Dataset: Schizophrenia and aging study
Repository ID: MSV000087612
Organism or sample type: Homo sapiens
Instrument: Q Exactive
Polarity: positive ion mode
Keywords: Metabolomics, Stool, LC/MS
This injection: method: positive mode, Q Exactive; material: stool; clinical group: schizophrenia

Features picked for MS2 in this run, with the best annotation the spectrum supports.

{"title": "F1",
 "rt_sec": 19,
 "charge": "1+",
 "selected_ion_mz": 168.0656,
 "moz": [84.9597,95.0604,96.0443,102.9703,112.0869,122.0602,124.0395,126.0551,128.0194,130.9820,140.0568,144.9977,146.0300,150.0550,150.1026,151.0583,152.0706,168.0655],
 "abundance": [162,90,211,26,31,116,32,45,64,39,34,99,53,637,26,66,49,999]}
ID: Ion formula C8H10NO3+; adduct and structure open. (p = 0.97).
Assigned peaks: 168.0655: C8H10NO3+ precursor; 150.0550: C8H8NO2+ loss of H2O; 126.0551: C6H8NO2+ loss of C2H2O; 124.0395: C6H6NO2+ loss of C2H4O; 122.0602: C7H8NO+ loss of CH2O2; 96.0443: C5H6NO+ loss of C3H4O2

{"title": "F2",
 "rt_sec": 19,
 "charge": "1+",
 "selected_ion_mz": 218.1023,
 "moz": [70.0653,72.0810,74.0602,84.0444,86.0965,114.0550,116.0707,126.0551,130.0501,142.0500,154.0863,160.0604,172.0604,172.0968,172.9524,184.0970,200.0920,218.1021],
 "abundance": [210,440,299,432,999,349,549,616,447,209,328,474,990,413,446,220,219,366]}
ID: C9H16NO5+; most likely C9H15NO5 as [M+H]+. No structure assigned. (p = 0.92).
Assigned peaks: 218.1021: C9H16NO5+ precursor; 200.0920: C9H14NO4+ loss of H2O; 172.0968: C8H14NO3+ loss of CH2O2; 172.0604: C7H10NO4+ loss of C2H6O; 160.0604: C6H10NO4+ loss of C3H6O; 154.0863: C8H12NO2+ loss of CH2O2 + H2O; 142.0500: C6H8NO3+ loss of C3H8O2; 130.0501: C5H8NO3+ loss of C4H8O2; 126.0551: C6H8NO2+ loss of C3H8O3; 116.0707: C5H10NO2+; 114.0550: C5H8NO2+; 86.0965: C5H12N+; 84.0444: C4H6NO+; 74.0602: C3H8NO+; 72.0810: C4H10N+; 70.0653: C4H8N+

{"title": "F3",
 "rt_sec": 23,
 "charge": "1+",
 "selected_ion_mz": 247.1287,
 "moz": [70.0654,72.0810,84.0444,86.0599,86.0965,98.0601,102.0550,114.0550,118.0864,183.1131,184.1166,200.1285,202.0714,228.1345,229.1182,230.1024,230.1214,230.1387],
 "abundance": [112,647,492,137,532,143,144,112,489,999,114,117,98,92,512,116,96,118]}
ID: C10H19N2O5+; most likely C10H18N2O5 as [M+H]+. No structure assigned. (p = 0.97).
Assigned peaks: 230.1024: C10H16NO5+ loss of NH3; 229.1182: C10H17N2O4+ loss of H2O; 202.0714: C8H12NO5+ loss of C2H7N; 183.1131: C9H15N2O2+ loss of CH2O2 + H2O; 118.0864: C5H12NO2+; 114.0550: C5H8NO2+; 102.0550: C4H8NO2+; 98.0601: C5H8NO+; 86.0965: C5H12N+; 86.0599: C4H8NO+; 84.0444: C4H6NO+; 72.0810: C4H10N+; 70.0654: C4H8N+
Possible structures for C10H18N2O5 [M+H]+ (probability): H-glu-val-oh, CC(C)C(NC(=O)C(N)CCC(=O)O)C(=O)O (49%); gamma-glutamylvaline, CC(C)C(NC(=O)CCC(N)C(=O)O)C(=O)O (9%); not listed (42%)

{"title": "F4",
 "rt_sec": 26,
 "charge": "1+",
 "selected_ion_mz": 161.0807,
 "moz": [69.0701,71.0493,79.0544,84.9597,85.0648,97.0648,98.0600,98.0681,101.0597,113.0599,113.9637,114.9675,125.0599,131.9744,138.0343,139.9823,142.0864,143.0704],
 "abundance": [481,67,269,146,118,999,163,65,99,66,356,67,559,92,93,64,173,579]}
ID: C7H13O4+; most likely C7H12O4 as [M+H]+. No structure assigned. (p = 0.95).
Assigned peaks: 143.0704: C7H11O3+ loss of H2O; 125.0599: C7H9O2+ loss of 2 H2O; 113.0599: C6H9O2+ loss of CH4O2; 101.0597: C5H9O2+ loss of C2H4O2; 97.0648: C6H9O+ loss of CH2O2 + H2O; 85.0648: C5H9O+ loss of C2H4O3; 79.0544: C6H7+ loss of CH6O4; 71.0493: C4H7O+ loss of C3H6O3; 69.0701: C5H9+ loss of C2H4O4

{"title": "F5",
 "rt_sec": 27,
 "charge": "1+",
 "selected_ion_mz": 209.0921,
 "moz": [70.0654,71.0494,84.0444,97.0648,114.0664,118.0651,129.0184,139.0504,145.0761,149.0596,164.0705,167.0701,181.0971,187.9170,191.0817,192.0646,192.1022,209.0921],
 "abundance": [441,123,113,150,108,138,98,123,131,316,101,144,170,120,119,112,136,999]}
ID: Ion formula C10H13N2O3+; adduct and structure open. (p = 0.98).
Assigned peaks: 209.0921: C10H13N2O3+ precursor; 191.0817: C10H11N2O2+ loss of H2O; 181.0971: C9H13N2O2+ loss of CO; 167.0701: C9H11O3+ loss of CH2N2; 164.0705: C9H10NO2+ loss of CH3NO; 149.0596: C9H9O2+ loss of CH4N2O; 145.0761: C9H9N2+ loss of CH2O2 + H2O; 139.0504: C6H7N2O2+ loss of C4H6O; 118.0651: C8H8N+ loss of C2H5NO3; 97.0648: C6H9O+; 84.0444: C4H6NO+; 71.0494: C4H7O+; 70.0654: C4H8N+

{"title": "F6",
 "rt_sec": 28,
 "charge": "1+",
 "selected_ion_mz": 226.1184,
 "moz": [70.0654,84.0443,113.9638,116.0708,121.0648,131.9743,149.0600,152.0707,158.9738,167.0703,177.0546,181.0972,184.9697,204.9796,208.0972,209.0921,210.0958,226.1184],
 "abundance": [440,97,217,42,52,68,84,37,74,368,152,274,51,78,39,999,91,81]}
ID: C10H16N3O3+; most likely C10H15N3O3 as [M+H]+. No structure assigned. (p = 0.86).
Assigned peaks: 226.1184: C10H16N3O3+ precursor; 209.0921: C10H13N2O3+ loss of NH3; 181.0972: C9H13N2O2+ loss of CH3NO; 167.0703: C9H11O3+ loss of CH5N3; 149.0600: C9H9O2+ loss of CH7N3O; 121.0648: C8H9O+; 116.0708: C5H10NO2+; 84.0443: C4H6NO+; 70.0654: C4H8N+

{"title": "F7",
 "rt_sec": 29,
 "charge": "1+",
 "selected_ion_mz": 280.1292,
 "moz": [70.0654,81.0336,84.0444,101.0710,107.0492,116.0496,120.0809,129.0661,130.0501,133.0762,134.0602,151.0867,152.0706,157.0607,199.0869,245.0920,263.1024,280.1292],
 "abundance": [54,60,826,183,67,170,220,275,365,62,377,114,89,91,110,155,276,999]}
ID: C13H18N3O4+; most likely C13H17N3O4 as [M+H]+. No structure assigned. (p = 0.81).
Assigned peaks: 280.1292: C13H18N3O4+ precursor; 263.1024: C13H15N2O4+ loss of NH3; 245.0920: C13H13N2O3+ loss of H2O + NH3; 199.0869: C12H11N2O+ loss of CH7NO3; 157.0607: C6H9N2O3+; 152.0706: C8H10NO2+; 151.0867: C8H11N2O+; 134.0602: C8H8NO+; 133.0762: C8H9N2+; 130.0501: C5H8NO3+; 129.0661: C5H9N2O2+; 120.0809: C8H10N+; 116.0496: C8H6N+; 107.0492: C7H7O+; 101.0710: C4H9N2O+; 84.0444: C4H6NO+; 81.0336: C5H5O+; 70.0654: C4H8N+

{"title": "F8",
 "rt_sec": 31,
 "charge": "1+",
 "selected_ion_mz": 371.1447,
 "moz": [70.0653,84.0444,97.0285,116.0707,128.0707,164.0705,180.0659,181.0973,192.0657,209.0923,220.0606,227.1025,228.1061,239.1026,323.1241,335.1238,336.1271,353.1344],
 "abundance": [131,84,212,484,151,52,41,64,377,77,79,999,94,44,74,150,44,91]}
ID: Ion formula C16H23N2O8+; adduct and structure open. Likely class: Carboxylic acids and derivatives. (p = 1.00).
Assigned peaks: 353.1344: C16H21N2O7+ loss of H2O; 335.1238: C16H19N2O6+ loss of 2 H2O; 323.1241: C15H19N2O6+ loss of CH4O2; 239.1026: C11H15N2O4+; 227.1025: C10H15N2O4+; 220.0606: C11H10NO4+; 209.0923: C10H13N2O3+; 192.0657: C10H10NO3+; 181.0973: C9H13N2O2+; 180.0659: C9H10NO3+; 164.0705: C9H10NO2+; 128.0707: C6H10NO2+; 116.0707: C5H10NO2+; 97.0285: C5H5O2+; 84.0444: C4H6NO+; 70.0653: C4H8N+

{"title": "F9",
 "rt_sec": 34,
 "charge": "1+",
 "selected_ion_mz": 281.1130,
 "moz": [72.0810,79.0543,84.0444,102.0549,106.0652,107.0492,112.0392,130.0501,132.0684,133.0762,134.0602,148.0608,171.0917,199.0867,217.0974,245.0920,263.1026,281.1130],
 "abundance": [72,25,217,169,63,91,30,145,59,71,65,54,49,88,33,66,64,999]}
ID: C13H17N2O5+; most likely C13H16N2O5 as [M+H]+. No structure assigned. (p = 0.92).
Assigned peaks: 281.1130: C13H17N2O5+ precursor; 263.1026: C13H15N2O4+ loss of H2O; 245.0920: C13H13N2O3+ loss of 2 H2O; 217.0974: C12H13N2O2+ loss of CH2O2 + H2O; 199.0867: C12H11N2O+ loss of CH6O4; 171.0917: C11H11N2+; 148.0608: C5H10NO4+; 134.0602: C8H8NO+; 133.0762: C8H9N2+; 132.0684: C8H8N2+•; 130.0501: C5H8NO3+; 112.0392: C5H6NO2+; 107.0492: C7H7O+; 106.0652: C7H8N+; 102.0549: C4H8NO2+; 84.0444: C4H6NO+; 79.0543: C6H7+; 72.0810: C4H10N+

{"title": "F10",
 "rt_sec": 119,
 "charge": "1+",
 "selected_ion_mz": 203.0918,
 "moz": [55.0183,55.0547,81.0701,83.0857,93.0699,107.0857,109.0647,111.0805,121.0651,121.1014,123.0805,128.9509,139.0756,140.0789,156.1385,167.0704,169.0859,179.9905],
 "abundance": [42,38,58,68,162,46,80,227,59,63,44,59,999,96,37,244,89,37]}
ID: C9H15O5+; most likely C9H14O5 as [M+H]+. No structure assigned. (p = 0.89).
Assigned peaks: 167.0704: C9H11O3+ loss of 2 H2O; 139.0756: C8H11O2+ loss of CH2O2 + H2O; 123.0805: C8H11O+ loss of CH4O4; 121.0651: C8H9O+ loss of CH6O4; 111.0805: C7H11O+ loss of C2H4O4; 109.0647: C7H9O+ loss of C2H6O4; 107.0857: C8H11+ loss of CH4O5; 93.0699: C7H9+; 83.0857: C6H11+; 81.0701: C6H9+; 55.0183: C3H3O+

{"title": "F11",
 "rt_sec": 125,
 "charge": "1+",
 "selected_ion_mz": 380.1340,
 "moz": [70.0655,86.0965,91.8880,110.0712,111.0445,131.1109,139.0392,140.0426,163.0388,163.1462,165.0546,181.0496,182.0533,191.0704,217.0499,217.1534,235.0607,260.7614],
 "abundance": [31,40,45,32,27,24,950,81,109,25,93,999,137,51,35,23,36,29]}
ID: C18H22NO8+; most likely C18H18O8 as [M+NH4]+. No structure assigned. (p = 0.98).
Assigned peaks: 191.0704: C11H11O3+; 181.0496: C9H9O4+; 165.0546: C9H9O3+; 163.0388: C9H7O3+; 139.0392: C7H7O3+

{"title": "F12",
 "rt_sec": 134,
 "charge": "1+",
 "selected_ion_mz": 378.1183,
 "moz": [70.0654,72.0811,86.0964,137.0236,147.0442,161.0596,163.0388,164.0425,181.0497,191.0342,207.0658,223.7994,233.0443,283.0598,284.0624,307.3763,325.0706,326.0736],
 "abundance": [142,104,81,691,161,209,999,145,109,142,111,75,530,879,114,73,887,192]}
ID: C18H20NO8+; most likely C18H16O8 as [M+NH4]+. No structure assigned. (p = 0.98).
Assigned peaks: 325.0706: C18H13O6+ loss of 2 H2O + NH3; 283.0598: C16H11O5+ loss of C2H9NO3; 233.0443: C12H9O5+; 207.0658: C11H11O4+; 191.0342: C10H7O4+; 181.0497: C9H9O4+; 163.0388: C9H7O3+; 161.0596: C10H9O2+; 147.0442: C9H7O2+; 137.0236: C7H5O3+
Possible structures for C18H16O8 [M+NH4]+ (probability): O=C(O)C1C(c2ccc(O)c(O)c2)C(C(=O)O)C1c1ccc(O)c(O)c1 (6%); O=C(O)CC(C(=Cc1ccc(O)c(O)c1)C(=O)O)c1ccc(O)c(O)c1 (in silico) (5%); not listed (89%)

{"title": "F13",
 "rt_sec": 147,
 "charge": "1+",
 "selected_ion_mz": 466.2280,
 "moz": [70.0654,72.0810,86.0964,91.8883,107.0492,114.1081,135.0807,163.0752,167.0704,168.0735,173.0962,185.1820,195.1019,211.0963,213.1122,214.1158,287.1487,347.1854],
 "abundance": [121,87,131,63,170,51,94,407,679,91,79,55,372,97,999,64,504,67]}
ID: Ion formula C20H36NO11+; adduct and structure open. (p = 1.00).
Assigned peaks: 287.1487: C14H23O6+; 213.1122: C11H17O4+; 211.0963: C11H15O4+; 195.1019: C11H15O3+; 173.0962: C12H13O+; 167.0704: C9H11O3+; 163.0752: C10H11O2+; 135.0807: C9H11O+; 107.0492: C7H7O+

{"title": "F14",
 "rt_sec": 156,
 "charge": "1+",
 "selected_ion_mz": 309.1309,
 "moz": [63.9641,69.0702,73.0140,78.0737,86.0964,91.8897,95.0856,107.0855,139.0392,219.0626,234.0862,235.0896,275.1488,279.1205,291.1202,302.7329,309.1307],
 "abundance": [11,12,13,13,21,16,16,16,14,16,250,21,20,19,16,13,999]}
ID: C14H22NaO6+; most likely C14H22O6 as [M+Na]+. No structure assigned. (p = 0.93).
Assigned peaks: 309.1307: C14H22NaO6+ precursor; 291.1202: C14H20NaO5+ loss of H2O; 279.1205: C13H20NaO5+ loss of CH2O; 234.0862: C11H15NaO4+•; 219.0626: C10H12NaO4+ loss of C4H10O2; 139.0392: C7H7O3+; 107.0855: C8H11+; 95.0856: C7H11+; 69.0702: C5H9+
Possible structures for C14H22O6 [M+Na]+ (probability): COc1cc(CCCO)cc(OC)c1OC(CO)CO (48%); not listed (52%)

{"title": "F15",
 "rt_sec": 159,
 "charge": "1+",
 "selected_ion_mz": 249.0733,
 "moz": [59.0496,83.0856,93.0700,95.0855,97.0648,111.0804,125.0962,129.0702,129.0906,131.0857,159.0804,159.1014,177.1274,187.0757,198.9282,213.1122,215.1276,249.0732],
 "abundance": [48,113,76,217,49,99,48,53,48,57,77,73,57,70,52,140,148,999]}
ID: C11H14NaO5+; most likely C11H14O5 as [M+Na]+. No structure assigned. This ion alone may not settle the call. (p = 0.92).
Assigned peaks: 249.0732: C11H14NaO5+ precursor; 131.0857: C10H11+; 129.0906: C7H13O2+; 129.0702: C10H9+; 125.0962: C8H13O+; 111.0804: C7H11O+; 97.0648: C6H9O+; 95.0855: C7H11+; 93.0700: C7H9+; 83.0856: C6H11+; 59.0496: C3H7O+

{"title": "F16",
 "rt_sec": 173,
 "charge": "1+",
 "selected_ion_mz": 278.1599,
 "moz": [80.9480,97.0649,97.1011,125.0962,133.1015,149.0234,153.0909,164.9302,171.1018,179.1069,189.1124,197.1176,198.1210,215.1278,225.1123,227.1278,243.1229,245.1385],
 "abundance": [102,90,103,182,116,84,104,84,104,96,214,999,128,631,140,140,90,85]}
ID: C12H24NO6+; most likely C12H20O6 as [M+NH4]+. No structure assigned. (p = 0.93).
Assigned peaks: 243.1229: C12H19O5+ loss of H2O + NH3; 225.1123: C12H17O4+ loss of 2 H2O + NH3; 215.1278: C11H19O4+ loss of CH5NO2; 197.1176: C11H17O3+ loss of CH7NO3; 189.1124: C9H17O4+ loss of C3H7NO2; 179.1069: C11H15O2+ loss of CH9NO4; 171.1018: C9H15O3+; 153.0909: C9H13O2+; 149.0234: C8H5O3+; 133.1015: C10H13+; 125.0962: C8H13O+; 97.1011: C7H13+; 97.0649: C6H9O+
Possible structures for C12H20O6 [M+NH4]+ (probability): O=C(O)CCCCCCCC(=O)CC(O)C(=O)O (in silico) (14%); 8-[(2S,4S)-2,4-dihydroxy-3-oxooxolan-2-yl]octanoic acid, O=C(O)CCCCCCCC1(O)OCC(O)C1=O (9%); not listed (77%)

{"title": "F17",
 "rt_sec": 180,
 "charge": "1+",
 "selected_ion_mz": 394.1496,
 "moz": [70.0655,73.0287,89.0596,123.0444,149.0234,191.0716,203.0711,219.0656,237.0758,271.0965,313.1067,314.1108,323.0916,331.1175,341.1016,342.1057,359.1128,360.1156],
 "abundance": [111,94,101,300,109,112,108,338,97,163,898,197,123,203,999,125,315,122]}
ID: C19H24NO8+; most likely C19H20O8 as [M+NH4]+. No structure assigned. (p = 0.96).
Assigned peaks: 359.1128: C19H19O7+ loss of H2O + NH3; 341.1016: C19H17O6+ loss of 2 H2O + NH3; 331.1175: C18H19O6+ loss of CH5NO2; 323.0916: C19H15O5+ loss of H9NO3; 313.1067: C18H17O5+ loss of CH7NO3; 271.0965: C16H15O4+; 237.0758: C12H13O5+; 219.0656: C12H11O4+; 203.0711: C12H11O3+; 149.0234: C8H5O3+; 123.0444: C7H7O2+; 89.0596: C4H9O2+; 73.0287: C3H5O2+

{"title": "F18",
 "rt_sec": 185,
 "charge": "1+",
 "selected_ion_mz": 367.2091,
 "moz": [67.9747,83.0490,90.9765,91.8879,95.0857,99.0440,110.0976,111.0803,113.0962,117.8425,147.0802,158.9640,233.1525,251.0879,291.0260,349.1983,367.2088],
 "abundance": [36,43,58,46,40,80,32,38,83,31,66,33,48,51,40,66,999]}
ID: Ion formula C18H32NaO6+; adduct and structure open. (p = 0.90).
Assigned peaks: 367.2088: C18H32NaO6+ precursor; 349.1983: C18H30NaO5+ loss of H2O; 147.0802: C10H11O+; 113.0962: C7H13O+; 111.0803: C7H11O+; 99.0440: C5H7O2+; 95.0857: C7H11+; 83.0490: C5H7O+

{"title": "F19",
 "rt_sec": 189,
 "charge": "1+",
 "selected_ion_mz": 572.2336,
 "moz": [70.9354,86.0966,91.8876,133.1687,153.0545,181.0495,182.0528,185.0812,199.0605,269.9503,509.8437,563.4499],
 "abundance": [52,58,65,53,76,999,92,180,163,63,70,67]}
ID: C26H38NO13+; most likely C26H34O13 as [M+NH4]+. No structure assigned. Likely class: Tannins. (p = 0.95).
Assigned peaks: 199.0605: C9H11O5+; 185.0812: C9H13O4+; 181.0495: C9H9O4+; 153.0545: C8H9O3+
Possible structures for C26H34O13 [M+NH4]+ (probability): COc1cc(C(=O)OCC2OC(Oc3c(OC)cc(CCCO)cc3OC)C(O)C(O)C2O)cc(OC)c1O (in silico) (8%); COc1cc(C(=O)OCC2OC(Oc3c(OC)cc(CC(C)O)cc3OC)C(O)C(O)C2O)cc(OC)c1O (in silico) (3%); not listed (89%)

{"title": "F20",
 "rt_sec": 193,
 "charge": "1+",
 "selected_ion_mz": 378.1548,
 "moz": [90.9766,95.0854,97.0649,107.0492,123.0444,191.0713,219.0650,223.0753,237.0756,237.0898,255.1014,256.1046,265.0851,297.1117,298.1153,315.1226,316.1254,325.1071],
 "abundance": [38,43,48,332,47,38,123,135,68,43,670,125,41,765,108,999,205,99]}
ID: C19H24NO7+; most likely C19H20O7 as [M+NH4]+. No structure assigned. (p = 0.98).
Assigned peaks: 325.1071: C19H17O5+ loss of 2 H2O + NH3; 315.1226: C18H19O5+ loss of CH5NO2; 297.1117: C18H17O4+ loss of CH7NO3; 255.1014: C16H15O3+; 237.0756: C12H13O5+; 219.0650: C12H11O4+; 123.0444: C7H7O2+; 107.0492: C7H7O+; 97.0649: C6H9O+; 95.0854: C7H11+

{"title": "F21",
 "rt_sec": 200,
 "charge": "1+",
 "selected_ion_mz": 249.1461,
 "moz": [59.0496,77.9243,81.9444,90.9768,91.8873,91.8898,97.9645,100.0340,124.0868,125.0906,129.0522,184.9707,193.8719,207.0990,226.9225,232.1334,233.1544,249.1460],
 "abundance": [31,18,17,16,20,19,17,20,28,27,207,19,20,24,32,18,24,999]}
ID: C13H22NaO3+; most likely C13H22O3 as [M+Na]+. No structure assigned. This ion alone may not settle the call. (p = 0.91).
Assigned peaks: 249.1460: C13H22NaO3+ precursor; 207.0990: C10H16NaO3+ loss of C3H6; 129.0522: C4H10NaO3+; 59.0496: C3H7O+

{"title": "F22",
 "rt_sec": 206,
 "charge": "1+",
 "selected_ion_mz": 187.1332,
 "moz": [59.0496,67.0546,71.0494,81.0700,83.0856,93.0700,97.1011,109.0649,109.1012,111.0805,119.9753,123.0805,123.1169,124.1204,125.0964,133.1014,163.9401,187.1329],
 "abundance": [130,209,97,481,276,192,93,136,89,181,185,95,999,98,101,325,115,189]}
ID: C10H19O3+; most likely C10H18O3 as [M+H]+. No structure assigned. (p = 0.91).
Assigned peaks: 187.1329: C10H19O3+ precursor; 133.1014: C10H13+ loss of 3 H2O; 125.0964: C8H13O+ loss of C2H6O2; 123.1169: C9H15+ loss of CH2O2 + H2O; 123.0805: C8H11O+ loss of C2H8O2; 111.0805: C7H11O+ loss of C3H8O2; 109.1012: C8H13+ loss of C2H6O3; 109.0649: C7H9O+ loss of C3H10O2; 97.1011: C7H13+ loss of C3H6O3; 93.0700: C7H9+ loss of C3H10O3; 83.0856: C6H11+; 81.0700: C6H9+; 71.0494: C4H7O+; 67.0546: C5H7+; 59.0496: C3H7O+

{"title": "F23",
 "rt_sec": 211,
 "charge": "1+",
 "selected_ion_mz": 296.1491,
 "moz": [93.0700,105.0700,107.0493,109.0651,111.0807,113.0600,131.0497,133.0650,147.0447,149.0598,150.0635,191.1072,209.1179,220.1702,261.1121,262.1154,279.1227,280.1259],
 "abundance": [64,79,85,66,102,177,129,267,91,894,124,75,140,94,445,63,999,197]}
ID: C15H22NO5+; most likely C15H18O5 as [M+NH4]+. No structure assigned. (p = 0.97).
Assigned peaks: 279.1227: C15H19O5+ loss of NH3; 261.1121: C15H17O4+ loss of H2O + NH3; 209.1179: C12H17O3+ loss of C3H5NO2; 191.1072: C12H15O2+; 149.0598: C9H9O2+; 147.0447: C9H7O2+; 133.0650: C9H9O+; 131.0497: C9H7O+; 113.0600: C6H9O2+; 111.0807: C7H11O+; 109.0651: C7H9O+; 107.0493: C7H7O+; 105.0700: C8H9+; 93.0700: C7H9+

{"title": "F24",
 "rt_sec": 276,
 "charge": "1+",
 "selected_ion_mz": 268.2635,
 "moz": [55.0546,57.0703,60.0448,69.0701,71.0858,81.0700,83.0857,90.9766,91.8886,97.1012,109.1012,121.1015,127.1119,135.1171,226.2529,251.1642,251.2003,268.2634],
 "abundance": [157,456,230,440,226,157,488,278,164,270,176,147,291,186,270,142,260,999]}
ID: Ion formula C17H34NO+; adduct and structure open. (p = 1.00).
Assigned peaks: 268.2634: C17H34NO+ precursor; 226.2529: C15H32N+ loss of C2H2O; 135.1171: C10H15+; 127.1119: C8H15O+; 121.1015: C9H13+; 109.1012: C8H13+; 97.1012: C7H13+; 83.0857: C6H11+; 81.0700: C6H9+; 71.0858: C5H11+; 69.0701: C5H9+; 60.0448: C2H6NO+; 57.0703: C4H9+; 55.0546: C4H7+
Possible structures for C17H33NO [M+H]+ (probability): N-[(E)-pentadec-2-enyl]acetamide, CCCCCCCCCCCCC=CCNC(C)=O (12%); not listed (88%)

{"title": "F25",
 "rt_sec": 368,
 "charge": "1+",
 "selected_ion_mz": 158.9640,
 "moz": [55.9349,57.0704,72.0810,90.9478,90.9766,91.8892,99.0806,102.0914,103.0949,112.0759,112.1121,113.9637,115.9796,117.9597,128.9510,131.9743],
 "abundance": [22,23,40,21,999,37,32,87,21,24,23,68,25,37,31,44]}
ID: No annotation.

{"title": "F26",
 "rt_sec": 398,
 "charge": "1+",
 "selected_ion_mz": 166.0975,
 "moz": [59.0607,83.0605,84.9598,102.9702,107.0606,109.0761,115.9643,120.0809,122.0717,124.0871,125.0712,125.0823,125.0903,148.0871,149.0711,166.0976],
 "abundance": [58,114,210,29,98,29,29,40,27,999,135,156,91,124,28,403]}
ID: C8H12N3O+; most likely C8H11N3O as [M+H]+. No structure assigned. (p = 0.88).
Assigned peaks: 166.0976: C8H12N3O+ precursor; 148.0871: C8H10N3+ loss of H2O; 125.0712: C6H9N2O+ loss of C2H3N; 124.0871: C6H10N3+ loss of C2H2O; 107.0606: C6H7N2+ loss of C2H5NO; 83.0605: C4H7N2+ loss of C4H5NO; 59.0607: C2H7N2+
Possible structures for C8H11N3O [M+H]+ (probability): N-(2,5-dimethylpyrimidin-4-yl)acetamide, CC(=O)Nc1nc(C)ncc1C (in silico) (9%); CC(=O)Nc1cnc(C)nc1C (in silico) (4%); CC(=O)Nc1nc(C)cnc1C (in silico) (4%); not listed (83%)
